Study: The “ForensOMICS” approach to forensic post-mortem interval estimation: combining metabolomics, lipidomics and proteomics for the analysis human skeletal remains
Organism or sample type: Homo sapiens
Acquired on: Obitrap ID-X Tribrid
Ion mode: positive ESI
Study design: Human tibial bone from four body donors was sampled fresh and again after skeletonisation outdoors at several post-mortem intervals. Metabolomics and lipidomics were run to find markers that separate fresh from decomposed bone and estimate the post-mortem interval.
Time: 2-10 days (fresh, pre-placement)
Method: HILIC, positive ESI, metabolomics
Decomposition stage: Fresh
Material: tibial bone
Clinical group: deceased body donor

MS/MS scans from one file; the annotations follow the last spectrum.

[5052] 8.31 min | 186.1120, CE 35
70.065:100[C4H8N+ (loss of C5H8O3)] 141.102:13 169.096:4 186.112:11[C9H16NO3+ (precursor)]
[5066] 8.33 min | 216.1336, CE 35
68.049:18[C4H6N+ (loss of C5H12N2O3)] 86.060:100[C4H8NO+ (loss of C5H10N2O2)] 103.086:12[C4H11N2O+ (loss of C5H7NO2)] 143.081:6[C6H11N2O2+ (loss of C3H7NO)] 171.076:4[C7H11N2O3+ (loss of C2H7N)] 216.132:6[C9H18N3O3+ (precursor)]
[5075] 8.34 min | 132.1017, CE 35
58.065:75[C3H8N+ (loss of C3H6O2)] 59.073:53 69.070:17[C5H9+ (loss of CH5NO2)] 86.096:86[C5H12N+ (loss of CH2O2)] 132.101:100[C6H14NO2+ (precursor)]
[5078] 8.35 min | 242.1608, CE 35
54.063:4 70.065:29[C4H8N+ (loss of C6H12N4O2)] 86.060:21[C4H8NO+ (loss of C6H12N4O)] 128.081:78[C5H10N3O+ (loss of C5H10N2O)] 138.091:13[C8H12NO+ (loss of C2H8N4O)] 183.112:100[C9H15N2O2+ (loss of CH5N3)] 242.161:31[C10H20N5O2+ (precursor)]
[5089] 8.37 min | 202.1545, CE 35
58.065:6[C3H8N+ (loss of C6H12N2O2)] 72.080:6[C4H10N+ (loss of C5H10N2O2)] 86.060:10[C4H8NO+ (loss of C5H12N2O)] 103.086:4[C4H11N2O+ (loss of C5H9NO)] 144.101:100[C7H14NO2+ (loss of C2H6N2)]
[5103] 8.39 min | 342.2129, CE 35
70.065:100[C4H8N+] 87.043:15[C4H7O2+] 169.133:41[C9H17N2O+ (loss of C6H11N3O3)] 174.132:17 188.123:18 197.127:17[C10H17N2O2+ (loss of C5H11N3O2)] 325.186:24[C15H25N4O4+ (loss of NH3)]
[5109] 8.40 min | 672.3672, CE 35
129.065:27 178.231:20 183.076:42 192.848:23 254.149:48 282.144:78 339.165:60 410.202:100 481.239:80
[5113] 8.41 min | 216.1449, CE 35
70.065:100[C4H8N+ (loss of C4H10N4O2)] 71.049:66[C4H7O+ (loss of C4H11N5O)] 86.060:73[C4H8NO+ (loss of C4H10N4O)] 98.060:36[C5H8NO+ (loss of C3H10N4O)] 103.086:19[C4H11N2O+ (loss of C4H7N3O)] 112.075:63[C6H10NO+ (loss of C2H8N4O)] 115.086:30[C5H11N2O+ (loss of C3H7N3O)] 117.055:16 129.102:69[C6H13N2O+ (loss of C2H5N3O)] 139.826:17 143.081:20[C6H11N2O2+ (loss of C2H7N3)] 151.162:17 155.978:22 157.096:89[C7H13N2O2+ (loss of CH5N3)] 171.124:51[C7H15N4O+ (loss of CH3NO)] 185.103:34[C7H13N4O2+ (loss of CH5N)] 192.905:16 204.913:21 216.145:72[C8H18N5O2+ (precursor)]
[5133] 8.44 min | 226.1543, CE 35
70.065:36[C4H8N+ (loss of C7H12N2O2)] 76.993:6 84.080:21[C5H10N+ (loss of C6H10N2O2)] 84.083:6 125.070:45[C6H9N2O+ (loss of C5H11NO)] 154.073:15[C7H10N2O2+•] 155.821:6 181.133:8[C10H17N2O+ (loss of CH3NO)] 183.800:5 201.048:5 209.128:100[C11H17N2O2+ (loss of NH3)] 226.154:40[C11H20N3O2+ (precursor)]
[5192] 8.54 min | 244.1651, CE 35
69.906:7 86.060:53[C4H8NO+ (loss of C7H14N2O2)] 86.096:21[C5H12N+ (loss of C6H10N2O3)] 131.081:100[C5H11N2O2+ (loss of C6H11NO)] 145.096:8[C6H13N2O2+ (loss of C5H9NO)] 178.829:6 192.873:8
[5202] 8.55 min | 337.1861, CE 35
69.022:23 70.065:100[C4H8N+] 86.060:37[C4H8NO+] 127.086:40[C6H11N2O+] 171.075:25[C7H11N2O3+ (loss of C9H14N2O)] 173.082:25[C9H9N4+ (loss of C7H16O4)] 240.134:58[C11H18N3O3+ (loss of C5H7NO)] 268.129:42 276.906:22 337.186:51[C16H25N4O4+ (precursor)]
[5222] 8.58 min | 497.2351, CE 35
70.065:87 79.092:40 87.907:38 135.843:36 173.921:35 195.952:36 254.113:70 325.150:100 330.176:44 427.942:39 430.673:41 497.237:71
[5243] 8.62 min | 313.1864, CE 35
70.065:82[C4H8N+] 86.060:35[C4H8NO+] 98.859:6 114.103:7[C5H12N3+ (loss of C9H13NO4)] 127.086:18[C6H11N2O+ (loss of C8H14N2O3)] 129.102:8[C6H13N2O+ (loss of C8H12N2O3)] 143.081:9[C6H11N2O2+ (loss of C8H14N2O2)] 143.117:100[C7H15N2O+ (loss of C7H10N2O3)] 155.081:12[C7H11N2O2+ (loss of C7H14N2O2)] 171.076:14[C7H11N2O3+ (loss of C7H14N2O)] 200.139:11[C9H18N3O2+ (loss of C5H7NO2)] 225.862:7
[5244] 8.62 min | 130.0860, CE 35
57.070:29[C4H9+ (loss of C2H3NO2)] 70.065:100[C4H8N+ (loss of C2H4O2)] 74.096:11[C4H12N+ (loss of C2O2)] 84.080:7[C5H10N+ (loss of CH2O2)] 88.112:54 130.086:13[C6H12NO2+ (precursor)]
[5259] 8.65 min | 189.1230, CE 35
60.959:5 83.915:4 86.096:100[C5H12N+ (loss of C3H5NO3)] 132.101:35[C6H14NO2+ (loss of C2H3NO)] 143.118:22[C7H15N2O+ (loss of CH2O2)]
[5276] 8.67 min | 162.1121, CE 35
57.033:8[C3H5O+ (loss of C4H11NO2)] 58.065:5[C3H8N+ (loss of C4H8O3)] 59.073:5 60.080:48[C3H10N+ (loss of C4H6O3)] 85.028:35[C4H5O2+ (loss of C3H11NO)] 102.091:28[C5H12NO+ (loss of C2H4O2)] 103.038:49[C4H7O3+ (loss of C3H9N)] 162.112:100[C7H16NO3+ (precursor)]
[5279] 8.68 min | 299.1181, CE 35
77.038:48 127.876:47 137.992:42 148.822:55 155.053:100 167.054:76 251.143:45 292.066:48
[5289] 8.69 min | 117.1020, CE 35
56.049:11[C3H6N+ (loss of C2H7NO)] 57.070:11[C4H9+ (loss of CH4N2O)] 70.065:8[C4H8N+ (loss of CH5NO)] 72.080:100[C4H10N+ (loss of CH3NO)] 100.075:46[C5H10NO+ (loss of NH3)] 100.112:5
[5294] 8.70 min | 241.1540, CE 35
58.065:16[C3H8N+ (loss of C9H13NO3)] 69.084:1 70.065:1[C4H8N+ (loss of C8H13NO3)] 82.943:1 84.080:10[C5H10N+ (loss of C7H11NO3)] 87.999:1 92.022:1 98.096:1[C6H12N+ (loss of C6H9NO3)] 121.004:1 128.106:3[C7H14NO+ (loss of C5H7NO2)] 144.101:1[C7H14NO2+ (loss of C5H7NO)] 174.856:1 196.096:5[C10H14NO3+ (loss of C2H7N)] 211.957:1 213.159:1[C11H21N2O2+ (loss of CO)] 241.154:100[C12H21N2O3+ (precursor)]
[5297] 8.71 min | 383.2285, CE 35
65.966:18 70.065:100[C4H8N+] 76.891:14 81.947:14 83.112:14 116.070:21[C5H10NO2+] 157.897:16 173.091:47[C7H13N2O3+] 182.052:15 183.148:87[C10H19N2O+] 190.981:14 199.127:14 211.143:49[C11H19N2O2+ (loss of C7H12N2O3)] 234.853:14 235.736:13 268.166:25[C15H24O4+•] 320.818:15
[5300] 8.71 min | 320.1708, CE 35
85.039:7[C3H5N2O+] 98.060:13[C5H8NO+] 106.865:4 107.049:5[C7H7O+] 118.140:4 134.060:5[C8H8NO+ (loss of C7H14N4O2)] 136.075:6[C8H10NO+ (loss of C7H12N4O2)] 155.081:5[C7H11N2O2+ (loss of C8H11N3O)] 165.906:4 188.106:4[C12H14NO+ (loss of C3H8N4O2)] 216.101:15[C13H14NO2+ (loss of C2H8N4O)] 233.128:37[C13H17N2O2+ (loss of C2H5N3O)] 261.123:87[C14H17N2O3+ (loss of CH5N3)] 303.145:9[C15H19N4O3+ (loss of NH3)] 320.171:100[C15H22N5O3+ (precursor)]
[5320] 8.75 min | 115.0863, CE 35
70.065:7[C4H8N+ (loss of CH3NO)] 72.080:100[C4H10N+ (loss of HNCO)] 100.075:9 100.112:6

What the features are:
5052 (186.1120): C9H16NO3+; most likely C9H15NO3 as [M+H]+. No structure assigned.
5066 (216.1336): C9H18N3O3+; most likely C9H17N3O3 as [M+H]+. No structure assigned. Class: Carboxylic acids and derivatives.
Ranked candidates for C9H17N3O3 [M+H]+: CCNC(=O)CNC(=O)C1CC(O)CN1 (0.43); CN(C)C(=O)CNC(=O)C1CC(O)CN1 (0.36); other (0.21)
5075 (132.1017): Ion formula C6H14NO2+; adduct and structure open.
5078 (242.1608): C10H20N5O2+; most likely C10H19N5O2 as [M+H]+. No structure assigned. Class: Carboxylic acids and derivatives.
Ranked candidates for C10H19N5O2 [M+H]+: NC(=O)C1CCCN1C(=O)CCCN=C(N)N (in silico) (0.15); NC(N)=NCCCC(=O)NC(=O)C1CCCN1 (in silico) (0.04); NC(N)=NCCCC(=O)NC1CCCNC1=O (in silico) (0.03); other (0.78)
5089 (202.1545): Ion formula C9H20N3O2+; adduct and structure open.
5103 (342.2129): C15H28N5O4+; most likely C15H27N5O4 as [M+H]+. No structure assigned. Class: Polypeptides.
Ranked candidates for C15H27N5O4 [M+H]+: CC(NC(=O)CNC(=O)C(NC(=O)C1CCCN1)C(C)C)C(N)=O (in silico) (0.14); other (0.86)
5109 (672.3672): Unknown.
5113 (216.1449): C8H18N5O2+; most likely C8H17N5O2 as [M+H]+. No structure assigned. Class: Carboxylic acids and derivatives.
Ranked candidates for C8H17N5O2 [M+H]+: CNC(=O)C(CCCNC(=N)N)NC=O (in silico) (0.12); 2-acetamido-5-(diaminomethylideneamino)pentanamide, CC(=O)NC(CCCN=C(N)N)C(N)=O (0.11); other (0.77)
5133 (226.1543): C11H20N3O2+; most likely C11H19N3O2 as [M+H]+. No structure assigned. Class: Carboxylic acids and derivatives.
Ranked candidates for C11H19N3O2 [M+H]+: NCCCCC1NC(=O)C2CCCN2C1=O (0.30); other (0.70)
5192 (244.1651): C11H22N3O3+; most likely C11H21N3O3 as [M+H]+. No structure assigned. Class: Carboxylic acids and derivatives.
Ranked candidates for C11H21N3O3 [M+H]+: CCC(C)C(N)C(=O)N1CC(O)CC1C(N)=O (0.07); CC(C)CC(N)C(=O)N1CC(O)CC1C(N)=O (in silico) (0.03); other (0.90)
5202 (337.1861): C16H25N4O4+; most likely C16H24N4O4 as [M+H]+. No structure assigned. Class: Carboxylic acids and derivatives.
5222 (497.2351): Unknown.
5243 (313.1864): C14H25N4O4+; most likely C14H24N4O4 as [M+H]+. No structure assigned. Class: Carboxylic acids and derivatives.
5244 (130.0860): C6H12NO2+; most likely C6H11NO2 as [M+H]+. No structure assigned.
5259 (189.1230): C8H17N2O3+; most likely C8H16N2O3 as [M+H]+. No structure assigned. Class: Carboxylic acids and derivatives.
Ranked candidates for C8H16N2O3 [M+H]+: Gly-Ile, CCC(C)C(NC(=O)CN)C(=O)O (0.15); Gly-Leu, CC(C)CC(NC(=O)CN)C(=O)O (0.12); other (0.73)
5276 (162.1121): Ion formula C7H16NO3+; adduct and structure open. Class: Organonitrogen compounds.
5279 (299.1181): No annotation.
5289 (117.1020): Ion formula C5H13N2O+; adduct and structure open.
Ranked candidates for C5H12N2O [M+H]+: N-(4-aminobutyl)formamide, NCCCCNC=O (in silico) (0.13); other (0.87)
5294 (241.1540): Ion formula C12H21N2O3+; adduct and structure open. Class: Carboxylic acids and derivatives.
Ranked candidates: N,N-dimethyl-prolyl-proline, C[N+]1(C)CCCC1C(=O)N1CCCC1C(=O)O as [M]+ (0.30); CN(C)CCC=CC(=O)N1CCCC1C(=O)O as [M+H]+ (in silico) (0.03); other (0.67)
5297 (383.2285): C18H31N4O5+; most likely C18H30N4O5 as [M+H]+. No structure assigned. Class: Polypeptides.
Ranked candidates for C18H30N4O5 [M+H]+: CCC(C)C(NC(=O)C1CCCN1)C(=O)NCC(=O)N1CCCC1C(=O)O (in silico) (0.07); CC(C)CC(NC(=O)C1CCCN1)C(=O)NCC(=O)N1CCCC1C(=O)O (in silico) (0.06); other (0.87)
5300 (320.1708): C15H22N5O3+; most likely C15H21N5O3 as [M+H]+. No structure assigned.
Ranked candidates for C15H21N5O3 [M+H]+: N=C(N)NCCCC1NC(=O)C(Cc2ccc(O)cc2)NC1=O (0.45); other (0.55)
5320 (115.0863): Ion formula C5H11N2O+; adduct and structure open.
